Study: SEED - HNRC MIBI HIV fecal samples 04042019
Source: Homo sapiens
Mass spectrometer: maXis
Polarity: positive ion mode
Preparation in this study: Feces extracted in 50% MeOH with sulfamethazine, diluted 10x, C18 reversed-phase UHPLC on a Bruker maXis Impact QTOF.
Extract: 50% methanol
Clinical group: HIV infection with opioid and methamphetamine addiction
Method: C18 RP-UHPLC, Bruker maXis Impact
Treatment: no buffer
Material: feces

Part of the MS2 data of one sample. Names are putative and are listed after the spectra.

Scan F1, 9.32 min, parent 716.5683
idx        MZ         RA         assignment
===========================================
1          121.1010   5          C9H13+
2          264.2695   11         C18H34N+
3          272.2593   12         C16H34NO2+
4          282.2802   25         C18H36NO+
5          518.4935   5          C34H64NO2+
6          536.5045   100        C34H66NO3+
7          537.5068   38
8          538.5127   9
9          554.5146   22         C34H68NO4+
10         555.5149   10         C38H67O2+
Scan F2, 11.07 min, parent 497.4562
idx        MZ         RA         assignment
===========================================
1          95.0861    22         C7H11+
2          121.1019   41         C9H13+
3          135.1184   36         C10H15+
4          149.1320   37
5          177.1626   27
6          201.1850   22         C12H25O2+
7          247.2431   100        C18H31+
8          248.2445   21
9          265.2522   90         C18H33O+
10         297.2776   30
Scan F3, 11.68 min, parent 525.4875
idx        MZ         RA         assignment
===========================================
1          83.0866    18         C6H11+
2          111.1171   19         C8H15+
3          121.1009   25         C9H13+
4          135.1176   39         C10H15+
5          149.1328   40         C11H17+
6          163.1485   20         C12H19+
7          191.1798   18         C14H23+
8          247.2422   100        C18H31+
9          265.2528   79         C18H33O+
10         297.2799   36         C19H37O2+
Scan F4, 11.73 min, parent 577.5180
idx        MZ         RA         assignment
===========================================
1          97.1016    24         C7H13+
2          121.1021   25         C9H13+
3          135.1172   46         C10H15+
4          149.1329   35         C11H17+
5          163.1481   23         C12H19+
6          247.2428   100        C18H31+
7          265.2524   79         C18H33O+
8          296.2945   36
9          297.2808   39         C19H37O2+
10         322.3101   22

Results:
F1 (716.5683): Likely formula C40H77NO9 ([M+H]+, ion C40H78NO9+). Likely class: Sphingolipids. (p = 0.99)
F2 (497.4562): Composition C31H61O4+; not identified further. Likely class: Fatty Acyls.
F3 (525.4875): Best ion formula, uncertain: C33H65O4+. Likely class: Fatty Acyls.
F4 (577.5180): Composition C37H69O4+; not identified further. Likely class: Fatty Acyls.
